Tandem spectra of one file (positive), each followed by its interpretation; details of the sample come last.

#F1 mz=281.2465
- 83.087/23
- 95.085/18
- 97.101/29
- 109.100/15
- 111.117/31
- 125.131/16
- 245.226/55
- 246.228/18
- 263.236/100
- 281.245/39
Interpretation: Composition C18H33O2+; not identified further. Class: Fatty Acyls. (p = 1.00). Observed at 8.1 min.
Peak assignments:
  95.085: C7H11+
  97.101: C7H13+
  111.117: C8H15+
  125.131: C9H17+
  245.226: C18H29+ (2 H2O lost)
  263.236: C18H31O+ (H2O lost)
  281.245: precursor

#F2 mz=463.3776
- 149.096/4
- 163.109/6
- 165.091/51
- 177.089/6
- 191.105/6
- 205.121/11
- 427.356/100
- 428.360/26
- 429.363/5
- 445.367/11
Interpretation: Composition C29H51O4+; not identified further. Class: Prenol lipids. (p = 1.00). Observed at 10.1 min.
Peak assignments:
  149.096: C10H13O+
  165.091: C10H13O2+
  177.089: C11H13O2+
  191.105: C12H15O2+
  205.121: C13H17O2+
  427.356: C29H47O2+ (2 H2O lost)
  445.367: C29H49O3+ (H2O lost)

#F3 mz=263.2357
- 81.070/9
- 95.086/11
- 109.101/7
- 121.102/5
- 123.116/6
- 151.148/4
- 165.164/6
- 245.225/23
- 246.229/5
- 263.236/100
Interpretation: Composition C18H31O+; not identified further. Class: Fatty Acyls. Possibly formed in the source. (p = 1.00). Observed at 9.1 min.
Peak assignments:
  81.070: C6H9+
  95.086: C7H11+
  109.101: C8H13+
  121.102: C9H13+
  123.116: C9H15+
  151.148: C11H19+
  165.164: C12H21+ (C6H10O lost)
  245.225: C18H29+ (H2O lost)
  263.236: precursor

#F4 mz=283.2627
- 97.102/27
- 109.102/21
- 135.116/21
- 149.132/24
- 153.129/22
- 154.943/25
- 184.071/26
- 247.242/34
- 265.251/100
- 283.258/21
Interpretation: Composition C18H35O2+; not identified further. (p = 1.00). Observed at 8.5 min.
Peak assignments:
  97.102: C7H13+
  109.102: C8H13+
  135.116: C10H15+
  149.132: C11H17+
  247.242: C18H31+ (2 H2O lost)
  265.251: C18H33O+ (H2O lost)

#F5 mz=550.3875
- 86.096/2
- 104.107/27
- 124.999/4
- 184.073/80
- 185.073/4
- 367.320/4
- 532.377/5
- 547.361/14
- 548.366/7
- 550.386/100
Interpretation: Lipid: LPC 20:1 (C28H56NO7P, [M+H]+). The chain is known only by its carbons and double bonds. Observed at 8.7 min.
Peak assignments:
  104.107: C5H14NO+
  124.999: C2H6O4P+
  184.073: C5H15NO4P+
  367.320: C23H43O3+
  532.377: C28H55NO6P+ (H2O lost)
  550.386: precursor

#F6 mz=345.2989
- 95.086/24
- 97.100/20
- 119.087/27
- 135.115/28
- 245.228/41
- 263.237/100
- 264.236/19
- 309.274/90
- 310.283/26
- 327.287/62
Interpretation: Likely formula C20H40O4 ([M+H]+, ion C20H41O4+). Class: Fatty Acyls. (p = 0.95). Observed at 8.0 min.
Peak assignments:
  95.086: C7H11+
  97.100: C7H13+
  245.228: C18H29+
  263.237: C18H31O+ (C2H10O3 lost)
  327.287: C20H39O3+ (H2O lost)

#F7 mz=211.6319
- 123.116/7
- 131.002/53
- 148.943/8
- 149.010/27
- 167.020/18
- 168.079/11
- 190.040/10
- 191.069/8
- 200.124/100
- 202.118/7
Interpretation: Unassigned. Observed at 9.4 min.

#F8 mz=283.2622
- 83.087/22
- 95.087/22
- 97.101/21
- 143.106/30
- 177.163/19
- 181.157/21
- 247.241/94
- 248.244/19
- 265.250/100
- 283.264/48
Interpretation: Likely formula C18H34O2 ([M+H]+, ion C18H35O2+). (p = 0.99). Observed at 8.5 min.
Peak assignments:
  97.101: C7H13+
  143.106: C8H15O2+
  247.241: C18H31+ (2 H2O lost)
  265.250: C18H33O+ (H2O lost)
  283.264: precursor

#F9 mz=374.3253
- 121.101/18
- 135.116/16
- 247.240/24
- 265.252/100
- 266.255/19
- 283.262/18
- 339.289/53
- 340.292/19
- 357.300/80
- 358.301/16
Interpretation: [M+NH4]+ of MG 18:1, C21H40O4. (p = 0.93). Observed at 9.9 min.
Peak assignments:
  121.101: C9H13+
  135.116: C10H15+
  247.240: C18H31+
  265.252: C18H33O+
  283.262: C18H35O2+ (C3H9NO2 lost)
  339.289: C21H39O3+ (H2O + NH3 lost)
  357.300: C21H41O4+ (NH3 lost)

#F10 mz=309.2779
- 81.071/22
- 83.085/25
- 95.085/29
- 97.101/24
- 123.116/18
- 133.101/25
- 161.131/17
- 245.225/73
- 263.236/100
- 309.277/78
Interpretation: Likely formula C20H36O2 ([M+H]+, ion C20H37O2+). Class: Fatty Acyls. (p = 0.96). Observed at 9.8 min.
Peak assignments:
  83.085: C6H11+
  95.085: C7H11+
  97.101: C7H13+
  123.116: C9H15+
  133.101: C10H13+
  245.225: C18H29+ (C2H8O2 lost)
  263.236: C18H31O+ (C2H6O lost)
  309.277: precursor

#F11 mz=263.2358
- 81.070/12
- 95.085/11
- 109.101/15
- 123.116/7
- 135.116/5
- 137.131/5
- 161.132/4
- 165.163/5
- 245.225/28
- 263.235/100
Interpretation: Composition C18H31O+; not identified further. Class: Fatty Acyls. Possibly formed in the source. (p = 1.00). Observed at 9.2 min.
Peak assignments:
  81.070: C6H9+
  95.085: C7H11+
  109.101: C8H13+
  123.116: C9H15+
  135.116: C10H15+
  137.131: C10H17+
  161.132: C12H17+
  165.163: C12H21+ (C6H10O lost)
  245.225: C18H29+ (H2O lost)
  263.235: precursor

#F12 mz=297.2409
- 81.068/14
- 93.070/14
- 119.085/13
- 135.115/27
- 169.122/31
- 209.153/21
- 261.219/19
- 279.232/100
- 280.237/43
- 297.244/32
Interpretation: Composition C18H33O3+; not identified further. (p = 1.00). Observed at 8.3 min.
Peak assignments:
  93.070: C7H9+
  119.085: C9H11+
  135.115: C10H15+
  169.122: C10H17O2+
  209.153: C13H21O2+ (C5H12O lost)
  261.219: C18H29O+ (2 H2O lost)
  279.232: C18H31O2+ (H2O lost)
  297.244: precursor

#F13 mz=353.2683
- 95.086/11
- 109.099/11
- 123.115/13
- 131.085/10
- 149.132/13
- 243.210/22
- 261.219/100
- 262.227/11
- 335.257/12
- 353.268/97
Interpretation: Composition C21H37O4+; not identified further. (p = 1.00). Observed at 8.6 min.
Peak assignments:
  95.086: C7H11+
  123.115: C9H15+
  131.085: C10H11+
  149.132: C11H17+
  243.210: C18H27+
  261.219: C18H29O+ (C3H8O3 lost)
  262.227: C18H30O+•
  335.257: C21H35O3+ (H2O lost)
  353.268: precursor

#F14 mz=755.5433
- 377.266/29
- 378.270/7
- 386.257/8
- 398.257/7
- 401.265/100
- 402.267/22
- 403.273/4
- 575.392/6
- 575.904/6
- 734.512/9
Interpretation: Not annotated. Observed at 9.1 min.

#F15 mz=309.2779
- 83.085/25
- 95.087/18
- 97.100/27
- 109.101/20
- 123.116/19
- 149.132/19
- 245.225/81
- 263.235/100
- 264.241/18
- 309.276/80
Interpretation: Likely formula C20H36O2 ([M+H]+, ion C20H37O2+). Class: Fatty Acyls. (p = 0.95). Observed at 9.7 min.
Peak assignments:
  83.085: C6H11+
  97.100: C7H13+
  109.101: C8H13+
  123.116: C9H15+
  149.132: C11H17+
  245.225: C18H29+ (C2H8O2 lost)
  263.235: C18H31O+ (C2H6O lost)
  309.276: precursor

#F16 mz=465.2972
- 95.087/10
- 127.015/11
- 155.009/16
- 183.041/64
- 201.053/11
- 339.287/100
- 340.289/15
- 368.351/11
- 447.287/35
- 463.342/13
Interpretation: Likely formula C23H45O7P ([M+H]+, ion C23H46O7P+). Class: Glycerophospholipids. (p = 0.94). Observed at 9.3 min.
Peak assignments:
  127.015: C2H8O4P+
  183.041: C5H12O5P+
  339.287: C21H39O3+
  447.287: C23H44O6P+ (H2O lost)
Possible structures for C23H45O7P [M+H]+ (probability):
  CCCCCCCCC=CCCCCCCCC(=O)OCC(O)COP(=O)(O)OCC 50%
  CCCCCCCCC=CCCCCCCCC(=O)OCC(O)COP(=O)(OC)OC 18%
  other 32%

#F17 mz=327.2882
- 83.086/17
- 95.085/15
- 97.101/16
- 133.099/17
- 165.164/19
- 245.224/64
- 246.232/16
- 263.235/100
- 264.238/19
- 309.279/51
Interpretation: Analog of MG 18:2; mass difference -27.9949, -CO. So [M+H]+ of C20H38O3. Treat the relationship as a lead only. Observed at 9.9 min.
Peak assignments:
  83.086: C6H11+
  95.085: C7H11+
  97.101: C7H13+
  165.164: C12H21+
  245.224: C18H29+ (C2H10O3 lost)
  246.232: C18H30+•
  263.235: C18H31O+ (C2H8O2 lost)
  309.279: C20H37O2+ (H2O lost)

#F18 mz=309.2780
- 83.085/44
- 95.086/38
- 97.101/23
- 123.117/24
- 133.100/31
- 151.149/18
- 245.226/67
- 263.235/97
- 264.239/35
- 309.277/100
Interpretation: Likely formula C20H36O2 ([M+H]+, ion C20H37O2+). Class: Fatty Acyls. (p = 0.95). Observed at 9.8 min.
Peak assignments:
  83.085: C6H11+
  95.086: C7H11+
  97.101: C7H13+
  123.117: C9H15+
  133.100: C10H13+
  151.149: C11H19+
  245.226: C18H29+ (C2H8O2 lost)
  263.235: C18H31O+ (C2H6O lost)
  309.277: precursor

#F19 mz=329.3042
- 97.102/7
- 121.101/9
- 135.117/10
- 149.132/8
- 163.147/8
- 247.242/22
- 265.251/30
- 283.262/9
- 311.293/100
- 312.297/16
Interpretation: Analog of MG 18:1; mass difference -27.9949, -CO. Formula C20H40O3, [M+H]+. The link is tentative. Observed at 10.3 min.
Peak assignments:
  97.102: C7H13+
  121.101: C9H13+
  135.117: C10H15+
  149.132: C11H17+
  163.147: C12H19+
  247.242: C18H31+ (C2H10O3 lost)
  265.251: C18H33O+ (C2H8O2 lost)
  283.262: C18H35O2+ (C2H6O lost)
  311.293: C20H39O2+ (H2O lost)

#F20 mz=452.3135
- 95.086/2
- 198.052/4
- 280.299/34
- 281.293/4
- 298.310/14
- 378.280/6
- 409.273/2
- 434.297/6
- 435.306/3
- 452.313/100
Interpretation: Ion formula probably C22H47NO6P+. (p = 0.58). Observed at 8.2 min.
Peak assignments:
  95.086: C7H11+
  198.052: C5H13NO5P+
  280.299: C19H38N+
  298.310: C19H40NO+
  409.273: C20H42O6P+ (C2H5N lost)
  452.313: precursor

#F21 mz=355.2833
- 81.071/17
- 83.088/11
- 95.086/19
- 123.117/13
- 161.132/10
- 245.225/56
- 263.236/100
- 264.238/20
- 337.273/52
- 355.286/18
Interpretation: MG 18:2, C21H38O4, [M+H]+ (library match). Class: monoacylglycerol. Observed at 9.0 min.
Peak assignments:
  81.071: C6H9+
  95.086: C7H11+
  123.117: C9H15+
  161.132: C12H17+
  245.225: C18H29+
  263.236: C18H31O+ (C3H8O3 lost)
  337.273: C21H37O3+ (H2O lost)
  355.286: precursor

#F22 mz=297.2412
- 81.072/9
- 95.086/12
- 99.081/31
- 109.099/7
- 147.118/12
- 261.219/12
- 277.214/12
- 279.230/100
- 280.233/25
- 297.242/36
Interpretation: Composition C18H33O3+; not identified further. (p = 1.00). Observed at 8.2 min.
Peak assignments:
  95.086: C7H11+
  99.081: C6H11O+
  261.219: C18H29O+ (2 H2O lost)
  279.230: C18H31O2+ (H2O lost)
  297.242: precursor

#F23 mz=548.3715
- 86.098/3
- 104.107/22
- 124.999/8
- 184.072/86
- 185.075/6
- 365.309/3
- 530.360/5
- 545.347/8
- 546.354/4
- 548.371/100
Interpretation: Lipid: LPC 20:2 (C28H54NO7P, [M+H]+). Observed at 8.1 min.
Peak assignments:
  104.107: C5H14NO+
  124.999: C2H6O4P+
  184.072: C5H15NO4P+
  530.360: C28H53NO6P+ (H2O lost)
  548.371: precursor

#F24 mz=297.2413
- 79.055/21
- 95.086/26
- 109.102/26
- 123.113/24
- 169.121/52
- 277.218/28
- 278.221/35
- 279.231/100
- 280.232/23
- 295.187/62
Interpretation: Composition C18H33O3+; not identified further. (p = 1.00). Observed at 8.3 min.
Peak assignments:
  95.086: C7H11+
  109.102: C8H13+
  169.121: C10H17O2+
  278.221: C18H30O2+•
  279.231: C18H31O2+ (H2O lost)

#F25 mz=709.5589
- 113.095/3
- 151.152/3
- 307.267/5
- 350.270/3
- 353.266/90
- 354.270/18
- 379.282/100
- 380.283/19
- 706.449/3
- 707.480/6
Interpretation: No confident match or formula. Observed at 9.7 min.

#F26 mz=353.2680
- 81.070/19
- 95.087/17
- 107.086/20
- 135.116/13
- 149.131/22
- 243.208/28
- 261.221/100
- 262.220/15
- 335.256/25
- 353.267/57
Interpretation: Composition C21H37O4+; not identified further. Class: Fatty Acyls. (p = 1.00). Observed at 8.5 min.
Peak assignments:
  81.070: C6H9+
  107.086: C8H11+
  135.116: C10H15+
  149.131: C11H17+
  261.221: C18H29O+ (C3H8O3 lost)
  335.256: C21H35O3+ (H2O lost)
  353.267: precursor

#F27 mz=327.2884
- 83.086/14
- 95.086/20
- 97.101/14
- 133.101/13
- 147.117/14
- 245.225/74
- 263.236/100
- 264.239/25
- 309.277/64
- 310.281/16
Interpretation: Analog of MG 18:2; mass difference -27.9949, -CO. Ion C20H39O3+, neutral C20H38O3. The formula is firmer than the structure. Observed at 9.8 min.
Peak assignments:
  83.086: C6H11+
  95.086: C7H11+
  97.101: C7H13+
  133.101: C10H13+
  147.117: C11H15+
  245.225: C18H29+ (C2H10O3 lost)
  263.236: C18H31O+ (C2H8O2 lost)
  309.277: C20H37O2+ (H2O lost)

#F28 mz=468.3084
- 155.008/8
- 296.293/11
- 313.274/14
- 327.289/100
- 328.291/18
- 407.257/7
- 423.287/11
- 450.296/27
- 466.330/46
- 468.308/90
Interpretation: [M+H]+ of LPE 17:0, C22H46NO7P (rule-based lipid annotation). Branching and the place of the chain on the backbone are not determined. Observed at 7.9 min.
Peak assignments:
  296.293: C19H38NO+
  313.274: C19H37O3+
  327.289: C20H39O3+
  407.257: C20H40O6P+ (C2H7NO lost)
  423.287: C21H44O6P+ (CH3NO lost)
  450.296: C22H45NO6P+ (H2O lost)
  468.308: precursor

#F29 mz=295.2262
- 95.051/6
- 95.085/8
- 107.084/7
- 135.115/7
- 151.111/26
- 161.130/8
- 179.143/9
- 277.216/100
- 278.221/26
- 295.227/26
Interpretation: Likely formula C18H30O3 ([M+H]+, ion C18H31O3+). (p = 0.91). Observed at 7.9 min.
Peak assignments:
  95.085: C7H11+
  151.111: C10H15O+
  179.143: C12H19O+
  277.216: C18H29O2+ (H2O lost)
  295.227: precursor

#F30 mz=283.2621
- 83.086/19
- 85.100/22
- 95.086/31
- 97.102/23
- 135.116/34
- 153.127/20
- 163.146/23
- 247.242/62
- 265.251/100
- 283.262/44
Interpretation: Composition C18H35O2+; not identified further. (p = 1.00). Observed at 10.5 min.
Peak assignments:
  83.086: C6H11+
  85.100: C6H13+
  95.086: C7H11+
  97.102: C7H13+
  135.116: C10H15+
  153.127: C10H17O+
  247.242: C18H31+ (2 H2O lost)
  265.251: C18H33O+ (H2O lost)
  283.262: precursor

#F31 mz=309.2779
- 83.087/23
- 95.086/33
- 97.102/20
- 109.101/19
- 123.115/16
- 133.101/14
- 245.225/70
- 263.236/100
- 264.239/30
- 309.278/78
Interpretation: Likely formula C20H36O2 ([M+H]+, ion C20H37O2+). Class: Fatty Acyls. (p = 0.97). Observed at 9.8 min.
Peak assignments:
  95.086: C7H11+
  97.102: C7H13+
  109.101: C8H13+
  123.115: C9H15+
  133.101: C10H13+
  245.225: C18H29+ (C2H8O2 lost)
  263.236: C18H31O+ (C2H6O lost)
  309.278: precursor

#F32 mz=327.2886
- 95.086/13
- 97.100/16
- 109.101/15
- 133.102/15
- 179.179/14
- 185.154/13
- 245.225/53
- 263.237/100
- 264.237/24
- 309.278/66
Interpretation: Composition C20H39O3+; not identified further. Class: Fatty Acyls. (p = 1.00). Observed at 9.9 min.
Peak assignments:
  95.086: C7H11+
  97.100: C7H13+
  109.101: C8H13+
  133.102: C10H13+
  179.179: C13H23+
  185.154: C11H21O2+
  245.225: C18H29+ (C2H10O3 lost)
  263.237: C18H31O+ (C2H8O2 lost)
  309.278: C20H37O2+ (H2O lost)

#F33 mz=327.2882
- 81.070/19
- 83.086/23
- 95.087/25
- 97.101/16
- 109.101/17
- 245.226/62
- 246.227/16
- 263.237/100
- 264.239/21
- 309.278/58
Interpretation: Composition C20H39O3+; not identified further. Class: Fatty Acyls. (p = 1.00). Observed at 9.9 min.
Peak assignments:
  81.070: C6H9+
  83.086: C6H11+
  97.101: C7H13+
  109.101: C8H13+
  245.226: C18H29+ (C2H10O3 lost)
  263.237: C18H31O+ (C2H8O2 lost)
  309.278: C20H37O2+ (H2O lost)

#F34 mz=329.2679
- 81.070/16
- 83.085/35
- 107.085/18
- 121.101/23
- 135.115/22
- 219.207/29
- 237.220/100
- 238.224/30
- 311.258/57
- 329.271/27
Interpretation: Composition C19H37O4+; not identified further. (p = 1.00). Observed at 8.6 min.
Peak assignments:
  81.070: C6H9+
  83.085: C6H11+
  107.085: C8H11+
  121.101: C9H13+
  237.220: C16H29O+ (C3H8O3 lost)
  311.258: C19H35O3+ (H2O lost)
  329.271: precursor

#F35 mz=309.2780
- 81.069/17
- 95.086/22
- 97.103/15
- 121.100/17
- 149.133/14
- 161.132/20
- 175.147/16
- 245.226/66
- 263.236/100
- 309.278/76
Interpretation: Likely formula C20H36O2 ([M+H]+, ion C20H37O2+). Class: Fatty Acyls. (p = 0.95). Observed at 9.8 min.
Peak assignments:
  81.069: C6H9+
  95.086: C7H11+
  121.100: C9H13+
  149.133: C11H17+
  161.132: C12H17+
  245.226: C18H29+ (C2H8O2 lost)
  263.236: C18H31O+ (C2H6O lost)
  309.278: precursor

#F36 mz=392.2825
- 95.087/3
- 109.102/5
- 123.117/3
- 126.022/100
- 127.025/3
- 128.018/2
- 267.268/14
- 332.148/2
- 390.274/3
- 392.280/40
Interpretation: Likely formula C20H41NO4S ([M+H]+, ion C20H42NO4S+). Class: Fatty Acyls. (p = 0.95). Observed at 9.2 min.
Peak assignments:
  109.102: C8H13+
  126.022: C2H8NO3S+
  267.268: C18H35O+
  392.280: precursor
Possible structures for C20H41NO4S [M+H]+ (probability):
  Tau-C18:0, CCCCCCCCCCCCCCCCCC(=O)NCCS(=O)(=O)O 26%
  other 74%

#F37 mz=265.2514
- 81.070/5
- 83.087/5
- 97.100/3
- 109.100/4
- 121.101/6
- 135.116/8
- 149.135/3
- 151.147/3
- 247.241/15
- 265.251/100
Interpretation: Composition C18H33O+; not identified further. Class: Fatty Acyls. Possibly formed in the source. (p = 1.00). Observed at 9.9 min.
Peak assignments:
  81.070: C6H9+
  97.100: C7H13+
  109.100: C8H13+
  121.101: C9H13+
  135.116: C10H15+
  151.147: C11H19+
  247.241: C18H31+ (H2O lost)
  265.251: precursor

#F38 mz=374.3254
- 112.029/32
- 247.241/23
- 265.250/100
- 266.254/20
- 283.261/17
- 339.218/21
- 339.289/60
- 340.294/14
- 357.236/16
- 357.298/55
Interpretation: [M+NH4]+ of MG 18:1, C21H40O4. (p = 0.90). Observed at 9.7 min.
Peak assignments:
  247.241: C18H31+
  265.250: C18H33O+
  283.261: C18H35O2+ (C3H9NO2 lost)
  339.289: C21H39O3+ (H2O + NH3 lost)
  357.298: C21H41O4+ (NH3 lost)

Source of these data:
Source: Mus musculus
MS platform: maXis
Preparation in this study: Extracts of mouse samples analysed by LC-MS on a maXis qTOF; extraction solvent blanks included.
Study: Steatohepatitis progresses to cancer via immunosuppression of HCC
